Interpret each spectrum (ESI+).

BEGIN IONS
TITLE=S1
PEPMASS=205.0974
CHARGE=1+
55.935 11
118.065 39 C8H8N+ loss of C3H5NO2
128.951 13
144.081 20 C10H10N+ loss of CH3NO2
146.060 97 C9H8NO+ loss of C2H5NO
149.024 12
159.092 11 C10H11N2+ loss of CH2O2
163.940 16
181.951 13
188.071 100 C11H10NO2+ loss of NH3
END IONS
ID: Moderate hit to Tryptophan, NC(Cc1c[nH]c2ccccc12)C(=O)O; C11H12N2O2 as [M+H]+. The formula is firmer than the structure. Compound class: Organoheterocyclic compounds / Indoles and derivatives. Retention 163 s.

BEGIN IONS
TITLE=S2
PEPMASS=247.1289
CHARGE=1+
86.096 100 C5H12N+
88.040 38 C3H6NO2+
132.102 43 C6H14NO2+
141.102 24 C7H13N2O+
166.086 17 C9H12NO2+ loss of CH7NO3
187.108 15 C8H15N2O3+ loss of C2H4O2
201.124 40 C9H17N2O3+ loss of CH2O2
212.092 13 C10H14NO4+ loss of H2O + NH3
229.118 15 C10H17N2O4+ loss of H2O
247.129 19 C10H19N2O5+ (precursor)
END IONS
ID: Likely formula C10H18N2O5 ([M+H]+, ion C10H19N2O5+). Retention 168 s.
Ranked candidates for C10H18N2O5 [M+H]+: 0.43 beta-Aspartylleucine, CC(C)CC(NC(=O)CC(N)C(=O)O)C(=O)O | 0.03 Asp-Ile, CCC(C)C(NC(=O)C(N)CC(=O)O)C(=O)O | 0.54 not listed

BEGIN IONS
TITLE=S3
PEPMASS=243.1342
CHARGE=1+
56.050 6 C3H6N+
84.044 93 C4H6NO+
86.096 100 C5H12N+
90.868 5
105.077 5
129.066 7 C5H9N2O2+
132.102 52 C6H14NO2+
197.128 55 C10H17N2O2+ loss of CH2O2
207.064 6
243.134 17 C11H19N2O4+ (precursor)
END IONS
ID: The ion is C11H19N2O4+. Likely class: Carboxylic acids and derivatives. Retention 173 s.

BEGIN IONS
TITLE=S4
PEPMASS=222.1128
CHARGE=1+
58.065 47 C3H8N+
59.944 7
91.054 39 C7H7+
107.049 12 C7H7O+
118.041 10 C8H6O+•
119.049 39 C8H7O+
135.044 29 C8H7O2+ loss of C4H9NO
163.039 30 C9H7O3+ loss of C3H9N
178.123 24 C11H16NO+ loss of CO2
222.112 100 C12H16NO3+ (precursor)
END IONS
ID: The ion is C12H16NO3+. Retention 175 s.

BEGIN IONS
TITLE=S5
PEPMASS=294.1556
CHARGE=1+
61.029 6 C2H5O2+
69.033 9 C4H5O+
79.054 42 C6H7+
85.028 67 C4H5O2+
97.028 17 C5H5O2+
97.065 100 C6H9O+
120.081 5
127.039 19 C6H7O3+
145.050 28 C6H9O4+
163.060 11 C6H11O5+
END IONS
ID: Likely formula C12H20O7 ([M+NH4]+, ion C12H24NO7+). Likely class: Organooxygen compounds. Retention 177 s.
Ranked candidates for C12H20O7 [M+NH4]+: 0.07 O=C1CCC(OC2OC(CO)C(O)C(O)C2O)CC1 | 0.06 OCC1OC(OC2CC=CCC2O)C(O)C(O)C1O (in silico) | 0.87 not listed

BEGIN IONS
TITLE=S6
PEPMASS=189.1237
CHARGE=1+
86.096 100 C5H12N+
119.068 2
132.102 49 C6H14NO2+ loss of C2H3NO
143.118 32 C7H15N2O+ loss of CH2O2
147.064 5
189.124 4 C8H17N2O3+ (precursor)
END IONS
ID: Likely formula C8H16N2O3 ([M+H]+, ion C8H17N2O3+). Likely class: Carboxylic acids and derivatives. Retention 177 s.
Ranked candidates for C8H16N2O3 [M+H]+: 0.16 Gly-Ile, CCC(C)C(NC(=O)CN)C(=O)O | 0.12 Gly-Leu, CC(C)CC(NC(=O)CN)C(=O)O | 0.72 not listed

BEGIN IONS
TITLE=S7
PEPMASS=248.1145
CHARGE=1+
151.072 1
189.102 1
202.073 6 C9H8N5O+ loss of C2H6O
214.072 4 C10H8N5O+ loss of CH6O
215.080 16 C10H9N5O+•
216.088 2 C10H10N5O+ loss of CH4O
217.096 12 C10H11N5O+•
218.104 3 C10H12N5O+ loss of CH2O
230.103 23 C11H12N5O+ loss of H2O
248.114 100 C11H14N5O2+ (precursor)
END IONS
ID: Likely formula C11H13N5O2 ([M+H]+, ion C11H14N5O2+). Retention 182 s.
Ranked candidates for C11H13N5O2 [M+H]+: 0.17 CC(CO)c1cn2c3nc[nH]c3c(=O)n(C)c2n1 (in silico) | 0.83 not listed

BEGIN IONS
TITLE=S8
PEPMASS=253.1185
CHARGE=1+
60.045 63 C2H6NO+
87.055 2 C3H7N2O+
103.054 3
120.081 100 C8H10N+
144.081 3 C10H10N+
162.091 3 C10H12NO+ loss of C2H5NO3
166.086 75 C9H12NO2+ loss of C3H5NO2
207.113 19 C11H15N2O2+ loss of CH2O2
235.107 6 C12H15N2O3+ loss of H2O
253.118 31 C12H17N2O4+ (precursor)
END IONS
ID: Tentative: Ser-phe (C12H16N2O4, [M+H]+), NC(CO)C(=O)NC(Cc1ccccc1)C(=O)O, or a close isomer. (Organic acids and derivatives > Carboxylic acids and derivatives). Retention 186 s.

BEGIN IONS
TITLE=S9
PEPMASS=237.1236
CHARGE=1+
60.063 4
72.080 6 C4H10N+
86.096 6 C5H12N+
87.099 4
90.048 4
120.081 100 C8H10N+
166.086 73 C9H12NO2+ loss of C3H5NO
191.118 5 C11H15N2O+ loss of CH2O2
237.124 11 C12H17N2O3+ (precursor)
END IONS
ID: Likely formula C12H16N2O3 ([M+H]+, ion C12H17N2O3+). Likely class: Carboxylic acids and derivatives. Retention 187 s.
Ranked candidates for C12H16N2O3 [M+H]+: 0.30 Ala-phe, CC(N)C(=O)NC(Cc1ccccc1)C(=O)O | 0.70 not listed

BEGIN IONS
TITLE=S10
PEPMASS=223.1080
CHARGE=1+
103.055 2 C8H7+
120.081 100 C8H10N+ phenylalanine immonium
166.086 39 C9H12NO2+ loss of C2H3NO
177.102 14 C10H13N2O+ loss of CH2O2
223.108 5 C11H15N2O3+ (precursor)
END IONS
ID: Level 2: Glycyl-L-phenylalanine | C11H14N2O3 | [M+H]+ | NCC(=O)NC(Cc1ccccc1)C(=O)O. Compound class: Organic acids and derivatives > Carboxylic acids and derivatives. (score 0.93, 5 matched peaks). Retention 191 s.

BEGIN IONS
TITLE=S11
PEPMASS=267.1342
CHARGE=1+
56.050 13 C3H6N+
57.034 2 C3H5O+
58.065 4 C3H8N+
74.060 100 C3H8NO+
84.044 3 C4H6NO+
120.081 48 C8H10N+ phenylalanine immonium
166.086 34 C9H12NO2+
221.128 8 C12H17N2O2+ loss of CH2O2
249.124 5 C13H17N2O3+ loss of H2O
267.134 17 C13H19N2O4+ (precursor)
END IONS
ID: Putatively H-Thr-Phe-OH (C13H18N2O4, [M+H]+): C(N)(C(=O)NC(Cc1ccccc1)C(=O)O)C(C)O. (Organic acids and derivatives / Carboxylic acids and derivatives). Retention 195 s.

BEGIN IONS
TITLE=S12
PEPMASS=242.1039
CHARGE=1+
79.054 4
107.049 65 C7H7O+
136.062 100 C5H6N5+
242.103 20 C12H12N5O+ (precursor)
END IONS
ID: Likely formula C12H11N5O ([M+H]+, ion C12H12N5O+). Likely class: Imidazopyrimidines. Retention 195 s.

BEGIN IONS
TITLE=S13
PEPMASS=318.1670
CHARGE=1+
72.081 27 C4H10N+
84.044 31 C4H6NO+
86.096 100 C5H12N+
107.049 29 C7H7O+
132.102 51 C6H14NO2+
141.066 32 C6H9N2O2+
159.076 55 C6H11N2O3+
173.128 38 C8H17N2O2+
187.071 56 C7H11N2O4+
189.123 23 C8H17N2O3+
END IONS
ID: Likely formula C13H23N3O6 ([M+H]+, ion C13H24N3O6+). Retention 196 s.
Ranked candidates for C13H23N3O6 [M+H]+: 0.09 Glu-Gly-Ile, CCC(C)C(NC(=O)CNC(=O)C(N)CCC(=O)O)C(=O)O | 0.04 Glu-Gly-Leu, CC(C)CC(NC(=O)CNC(=O)C(N)CCC(=O)O)C(=O)O | 0.04 Gly-Glu-Ile, CCC(C)C(NC(=O)C(CCC(=O)O)NC(=O)CN)C(=O)O | 0.03 Gly-Glu-Leu, CC(C)CC(NC(=O)C(CCC(=O)O)NC(=O)CN)C(=O)O | 0.80 not listed

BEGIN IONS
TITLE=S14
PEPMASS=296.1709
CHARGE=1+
69.034 13 C4H5O+
81.070 82 C6H9+
85.028 100 C4H5O2+
97.028 23 C5H5O2+
99.080 86 C6H11O+
109.028 8 C6H5O2+
127.039 25 C6H7O3+
145.050 44 C6H9O4+
163.060 15 C6H11O5+
279.143 14 C12H23O7+ loss of NH3
END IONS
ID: The ion is C12H26NO7+. Likely class: Organooxygen compounds. Retention 197 s.

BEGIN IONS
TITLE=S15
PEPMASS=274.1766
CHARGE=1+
72.081 30 C4H10N+
86.096 89 C5H12N+
115.087 100 C5H11N2O+
129.102 13 C6H13N2O+
132.102 72 C6H14NO2+
133.032 8
143.082 99 C6H11N2O2+
157.098 9 C7H13N2O2+
161.092 8 C6H13N2O3+
203.139 22 C9H19N2O3+ loss of C3H5NO
END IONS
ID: Likely formula C12H23N3O4 ([M+H]+, ion C12H24N3O4+). Retention 198 s.
Ranked candidates for C12H23N3O4 [M+H]+: 0.19 Ala-Ala-Leu, CC(C)CC(NC(=O)C(C)NC(=O)C(C)N)C(=O)O | 0.14 Ala-Ala-Ile, CCC(C)C(NC(=O)C(C)NC(=O)C(C)N)C(=O)O | 0.67 not listed

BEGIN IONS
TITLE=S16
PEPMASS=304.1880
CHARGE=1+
72.081 8 C4H10N+
74.060 28 C3H8NO+
86.096 21 C5H12N+
100.076 19 C5H10NO+
107.049 100 C7H7O+
132.102 15 C6H14NO2+
145.097 25 C6H13N2O2+
159.113 9 C7H15N2O2+
173.092 28 C7H13N2O3+
233.149 7 C10H21N2O4+ loss of C3H5NO
END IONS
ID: Likely formula C13H25N3O5 ([M+H]+, ion C13H26N3O5+). Retention 199 s.

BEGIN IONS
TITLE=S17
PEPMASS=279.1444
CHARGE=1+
69.034 14 C4H5O+
81.070 86 C6H9+
85.028 100 C4H5O2+
97.029 20 C5H5O2+
99.081 70 C6H11O+
127.039 20 C6H7O3+
145.050 28 C6H9O4+
149.023 44 C8H5O3+
201.047 14
219.057 21
END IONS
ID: Likely formula C12H22O7 ([M+H]+, ion C12H23O7+). Likely class: Organooxygen compounds. Retention 199 s.
Ranked candidates for C12H22O7 [M+H]+: 0.14 OCC1OC(OC2CCC(O)CC2)C(O)C(O)C1O | 0.09 OCC1OC(OC2CCCCC2O)C(O)C(O)C1O (in silico) | 0.77 not listed

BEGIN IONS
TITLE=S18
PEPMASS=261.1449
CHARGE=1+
69.070 8
72.081 21
84.044 73 C4H6NO+
86.096 100 C5H12N+
130.050 15 C5H8NO3+
132.102 63 C6H14NO2+
183.113 16
198.112 10 C10H16NO3+ loss of CH5NO2
243.134 14 C11H19N2O4+ loss of H2O
261.144 24 C11H21N2O5+ (precursor)
END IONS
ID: Level 3: C11H20N2O5 | [M+H]+ | gamma-Glutamylleucine or isomer | C(=O)(O)C(CC(C)C)NC(=O)CCC(N)C(=O)O. Belongs to Organic acids and derivatives / Carboxylic acids and derivatives. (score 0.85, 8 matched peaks). Retention 199 s.

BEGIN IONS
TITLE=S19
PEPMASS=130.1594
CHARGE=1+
57.070 7 C4H9+ loss of C4H11N
74.024 3
74.096 8 C4H12N+ loss of C4H8
77.999 3
84.044 2
86.096 2
87.004 13
88.112 50 C5H14N+ loss of C3H6
113.964 2
130.159 100 C8H20N+ (precursor)
END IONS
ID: The ion is C8H20N+. Likely class: Organonitrogen compounds. Retention 206 s.

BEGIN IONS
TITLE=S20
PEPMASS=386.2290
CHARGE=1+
70.065 3
83.060 9 C4H7N2+
93.045 7 C5H5N2+
95.060 11 C5H7N2+
110.071 86 C5H8N3+
111.055 3
112.087 5 C5H10N3+
156.077 15 C6H10N3O2+
340.223 19 C17H30N3O4+ loss of CH2O2
386.228 100 C18H32N3O6+ (precursor)
END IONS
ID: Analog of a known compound (CCCCCC(C)NC(Cc1cnc[nH]1)C(=O)O); mass difference +132.0423, +C5H8O4. Likely C18H31N3O6, observed as [M+H]+. Treat the relationship as a lead only. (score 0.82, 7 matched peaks). Retention 207 s.

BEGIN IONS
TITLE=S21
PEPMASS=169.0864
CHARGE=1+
79.054 12 C6H7+ loss of C3H6O3
81.070 42 C6H9+ loss of C3H4O3
95.086 22 C7H11+ loss of C2H2O3
109.065 57 C7H9O+ loss of C2H4O2
111.008 21 C5H3O3+ loss of C4H10
111.044 11 C6H7O2+ loss of C3H6O
123.081 60 C8H11O+ loss of CH2O2
126.031 27 C6H6O3+•
141.055 100 C7H9O3+ loss of C2H4
169.086 11 C9H13O3+ (precursor)
END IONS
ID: Likely formula C9H12O3 ([M+H]+, ion C9H13O3+). Retention 210 s.

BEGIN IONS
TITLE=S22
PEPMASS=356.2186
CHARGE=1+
83.061 10 C4H7N2+
93.045 6 C5H5N2+
95.060 14 C5H7N2+
110.071 100 C5H8N3+
112.087 4 C5H10N3+
116.071 5 C5H10NO2+
156.077 19 C6H10N3O2+
310.212 20 C16H28N3O3+ loss of CH2O2
311.197 3
356.218 94 C17H30N3O5+ (precursor)
END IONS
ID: Likely formula C17H29N3O5 ([M+H]+, ion C17H30N3O5+). Likely class: Carboxylic acids and derivatives. Retention 211 s.

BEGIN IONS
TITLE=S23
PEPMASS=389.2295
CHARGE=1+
70.065 25 C4H8N+
72.081 18 C4H10N+
82.065 26 C5H8N+
84.081 100 C5H10N+
86.096 30 C5H12N+
98.096 18 C6H12N+
128.071 34 C6H10NO2+
130.086 20 C6H12NO2+
203.102 36 C8H15N2O4+
389.229 51 C18H33N2O7+ (precursor)
END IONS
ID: Likely formula C18H32N2O7 ([M+H]+, ion C18H33N2O7+). Likely class: Carboxylic acids and derivatives. Retention 211 s.

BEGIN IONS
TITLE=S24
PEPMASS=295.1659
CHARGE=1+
86.096 4 C5H12N+
91.054 21 C7H7+
119.049 15 C8H7O+
120.081 6 C8H10N+
121.065 3 C8H9O+
132.102 2 C6H14NO2+
136.076 100 C8H10NO+
166.086 3 C9H12NO2+
295.165 8 C15H23N2O4+ (precursor)
END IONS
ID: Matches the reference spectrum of H-Tyr-Leu-OH. Formula C15H22N2O4, ion [M+H]+, structure CC(C)CC(NC(=O)C(N)Cc1ccc(O)cc1)C(=O)O. Alternative with the same formula: H-Tyr-Ile-OH (CCC(C)C(NC(=O)C(N)Cc1ccc(O)cc1)C(=O)O). Class: Organic acids and derivatives / Carboxylic acids and derivatives. Retention 216 s.

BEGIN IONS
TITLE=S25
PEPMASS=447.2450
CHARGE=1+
60.045 17 C2H6NO+
72.081 100 C4H10N+
84.044 11 C4H6NO+
86.096 32 C5H12N+
102.055 19 C4H8NO2+
132.102 16 C6H14NO2+
173.129 10 C8H17N2O2+
201.123 22 C9H17N2O3+
219.134 37 C9H19N2O4+
229.118 31 C10H17N2O4+
END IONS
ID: Likely formula C19H34N4O8 ([M+H]+, ion C19H35N4O8+). Retention 217 s.
Ranked candidates for C19H34N4O8 [M+H]+: 0.19 CC(C)CC(NC(=O)C(CO)NC(=O)C(CCC(=O)O)NC(=O)C(N)C(C)C)C(=O)O (in silico) | 0.81 not listed

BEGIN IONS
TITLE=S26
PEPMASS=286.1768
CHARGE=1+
70.065 40 C4H8N+
86.096 58 C5H12N+
116.071 100 C5H10NO2+
128.107 3
143.118 31 C7H15N2O+
171.113 8 C8H15N2O2+
178.050 2
215.101 3
245.186 3
283.196 2
END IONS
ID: Likely formula C13H23N3O4 ([M+H]+, ion C13H24N3O4+). Likely class: Carboxylic acids and derivatives. Retention 217 s.
Ranked candidates for C13H23N3O4 [M+H]+: 0.46 Gly-Ile-Pro, CCC(C)C(NC(=O)CN)C(=O)N1CCCC1C(=O)O | 0.04 Gly-Leu-Pro, CC(C)CC(NC(=O)CN)C(=O)N1CCCC1C(=O)O | 0.50 not listed

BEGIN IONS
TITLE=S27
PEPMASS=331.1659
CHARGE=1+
149.060 16 C9H9O2+
196.112 13 C14H14N+
224.106 16 C15H14NO+
239.094 17 C15H13NO2+•
239.118 33 C15H15N2O+ loss of C3H8O3
254.117 100 C16H16NO2+ loss of C2H7NO2
282.112 18 C17H16NO3+ loss of CH7NO
296.128 13 C18H18NO3+ loss of H2O + NH3
299.139 13 C17H19N2O3+ loss of CH4O
331.164 26 C18H23N2O4+ (precursor)
END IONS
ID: Ion C18H23N2O4+; neutral C18H22N2O4, RDBE 9; structure open. Retention 221 s.

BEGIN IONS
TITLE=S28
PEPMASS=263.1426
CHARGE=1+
56.050 52 C3H6N+
61.011 30 C2H5S+
70.065 6 C4H8N+
74.060 6 C3H8NO+
86.096 8 C5H12N+
104.053 100 C4H10NS+
116.071 20 C5H10NO2+
120.081 21 C8H10N+
215.139 7 C10H19N2O3+ loss of CH4S
263.142 19 C11H23N2O3S+ (precursor)
END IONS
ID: Likely formula C11H22N2O3S ([M+H]+, ion C11H23N2O3S+). Likely class: Carboxylic acids and derivatives. Retention 221 s.
Ranked candidates for C11H22N2O3S [M+H]+: 0.30 methionylisoleucine, CCC(C)C(NC(=O)C(N)CCSC)C(=O)O | 0.17 Met-Leu, CSCCC(N)C(=O)NC(CC(C)C)C(=O)O | 0.53 not listed

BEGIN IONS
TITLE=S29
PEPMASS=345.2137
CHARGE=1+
72.081 100 C4H10N+
86.096 45 C5H12N+
87.055 14 C3H7N2O+
98.024 12 C4H4NO2+
127.087 26 C6H11N2O+
141.102 26 C7H13N2O+
169.097 16 C8H13N2O2+
186.124 76 C8H16N3O2+
200.140 23 C9H18N3O2+
214.119 38 C9H16N3O3+
END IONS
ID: Likely formula C15H28N4O5 ([M+H]+, ion C15H29N4O5+). Retention 223 s.
Ranked candidates for C15H28N4O5 [M+H]+: 0.11 Asn-Val-Ile, CCC(C)C(NC(=O)C(NC(=O)C(N)CC(N)=O)C(C)C)C(=O)O | 0.05 Asn-Val-Leu, CC(C)CC(NC(=O)C(NC(=O)C(N)CC(N)=O)C(C)C)C(=O)O | 0.84 not listed

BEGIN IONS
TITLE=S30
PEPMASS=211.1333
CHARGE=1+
55.055 42 C4H7+
79.054 34 C6H7+
81.034 100 C5H5O+
81.070 31 C6H9+
83.049 47 C5H7O+
83.085 42 C6H11+
91.054 35 C7H7+
95.049 37 C6H7O+
193.123 61 C12H17O2+ loss of H2O
211.133 30 C12H19O3+ (precursor)
END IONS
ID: The ion is C12H19O3+. May be an in-source fragment. Retention 224 s.

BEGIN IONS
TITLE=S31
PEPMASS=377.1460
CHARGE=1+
57.034 9 C3H5O+
69.034 13 C4H5O+
70.065 7
86.096 23
172.087 28 C10H10N3+
198.066 6 C11H8N3O+
200.140 17
216.077 15 C11H10N3O2+
243.088 60 C12H11N4O2+
377.145 100 C17H21N4O6+ (precursor)
END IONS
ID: C17H20N4O6, [M+H]+: Riboflavin or an isomer (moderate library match). Cc1cc2nc3c(O)nc(=O)nc-3n(CC(O)C(O)C(O)CO)c2cc1C. Class: Pteridines and derivatives. Retention 225 s.

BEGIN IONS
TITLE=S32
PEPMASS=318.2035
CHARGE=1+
55.054 5 C4H7+
60.045 19 C2H6NO+
72.081 66 C4H10N+
86.096 20 C5H12N+
87.055 17 C3H7N2O+
114.091 23 C6H12NO+
132.102 5 C6H14NO2+
159.113 100 C7H15N2O2+
173.128 9 C8H17N2O2+
187.108 44 C8H15N2O3+
END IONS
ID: Likely formula C14H27N3O5 ([M+H]+, ion C14H28N3O5+). Likely class: Carboxylic acids and derivatives. Retention 226 s.
Ranked candidates for C14H27N3O5 [M+H]+: 0.15 Ser-Val-Leu, CC(C)CC(NC(=O)C(NC(=O)C(N)CO)C(C)C)C(=O)O | 0.12 Ser-Val-Ile, CCC(C)C(NC(=O)C(NC(=O)C(N)CO)C(C)C)C(=O)O | 0.73 not listed

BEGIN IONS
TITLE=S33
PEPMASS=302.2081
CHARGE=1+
55.055 4 C4H7+
72.081 100 C4H10N+
86.096 22 C5H12N+
91.054 3
132.102 9 C6H14NO2+
143.118 61 C7H15N2O+
157.134 5 C8H17N2O+
171.113 46 C8H15N2O2+
185.128 3
203.139 5 C9H19N2O3+ loss of C5H9NO
END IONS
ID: Likely formula C14H27N3O4 ([M+H]+, ion C14H28N3O4+). Retention 229 s.
Ranked candidates for C14H27N3O4 [M+H]+: 0.18 Ala-Val-Ile, CCC(C)C(NC(=O)C(NC(=O)C(C)N)C(C)C)C(=O)O | 0.12 Ala-Val-Leu, CC(C)CC(NC(=O)C(NC(=O)C(C)N)C(C)C)C(=O)O | 0.70 not listed

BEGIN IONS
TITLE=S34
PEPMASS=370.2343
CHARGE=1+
81.070 2
83.060 10 C4H7N2+
93.045 6 C5H5N2+
95.060 11 C5H7N2+
110.071 100 C5H8N3+
112.087 4
156.077 16 C6H10N3O2+
261.157 2
324.228 20 C17H30N3O3+ loss of CH2O2
370.233 97 C18H32N3O5+ (precursor)
END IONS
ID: Best ion formula, uncertain: C18H32N3O5+. Likely class: Carboxylic acids and derivatives. Retention 229 s.

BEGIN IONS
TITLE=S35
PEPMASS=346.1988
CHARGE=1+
72.081 100 C4H10N+
86.096 35 C5H12N+
88.039 7 C3H6NO2+
127.087 17 C6H11N2O+
132.102 10 C6H14NO2+
134.081 8 C5H12NO3+
142.086 17 C7H12NO2+
187.108 69 C8H15N2O3+
201.123 11 C9H17N2O3+
215.103 35 C9H15N2O4+
END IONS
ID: Likely formula C15H27N3O6 ([M+H]+, ion C15H28N3O6+). Likely class: Polypeptides. Retention 229 s.
Ranked candidates for C15H27N3O6 [M+H]+: 0.09 Val-Asp-Ile, CCC(C)C(NC(=O)C(CC(=O)O)NC(=O)C(N)C(C)C)C(=O)O | 0.07 Val-Asp-Leu, CC(C)CC(NC(=O)C(CC(=O)O)NC(=O)C(N)C(C)C)C(=O)O | 0.84 not listed

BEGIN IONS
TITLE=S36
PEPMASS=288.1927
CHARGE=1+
55.055 6 C4H7+
72.081 100 C4H10N+
86.096 29 C5H12N+
107.049 2
129.102 97 C6H13N2O+
132.102 18 C6H14NO2+
143.118 6 C7H15N2O+
157.097 36 C7H13N2O2+
182.117 3
189.124 4 C8H17N2O3+ loss of C5H9NO
END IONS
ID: Likely formula C13H25N3O4 ([M+H]+, ion C13H26N3O4+). Likely class: Carboxylic acids and derivatives. Retention 230 s.
Ranked candidates for C13H25N3O4 [M+H]+: 0.32 Gly-Val-Leu, CC(C)CC(NC(=O)C(NC(=O)CN)C(C)C)C(=O)O | 0.07 Gly-Val-Ile, CCC(C)C(NC(=O)C(NC(=O)CN)C(C)C)C(=O)O | 0.61 not listed

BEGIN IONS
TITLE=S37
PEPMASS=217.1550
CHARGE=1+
81.070 6 C6H9+
86.096 100 C5H12N+
93.070 11 C7H9+
111.044 6 C6H7O2+
135.080 6 C9H11O+ loss of CH10N2O2
146.118 85 C7H16NO2+ loss of C3H5NO
155.071 7
157.133 12 C8H17N2O+ loss of C2H4O2
173.081 5
217.155 12 C10H21N2O3+ (precursor)
END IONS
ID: Likely formula C10H20N2O3 ([M+H]+, ion C10H21N2O3+). Likely class: Carboxylic acids and derivatives. Retention 231 s.

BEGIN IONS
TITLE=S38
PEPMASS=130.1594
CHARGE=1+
57.070 6 C4H9+ loss of C4H11N
74.024 5
74.096 8 C4H12N+ loss of C4H8
77.999 4
84.081 1
86.096 2
87.004 13
88.112 54 C5H14N+ loss of C3H6
113.964 2
130.159 100 C8H20N+ (precursor)
END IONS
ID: The ion is C8H20N+. Likely class: Organonitrogen compounds. Retention 231 s.

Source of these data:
Sample origin: Mus musculus
Instrument: Q Exactive
Study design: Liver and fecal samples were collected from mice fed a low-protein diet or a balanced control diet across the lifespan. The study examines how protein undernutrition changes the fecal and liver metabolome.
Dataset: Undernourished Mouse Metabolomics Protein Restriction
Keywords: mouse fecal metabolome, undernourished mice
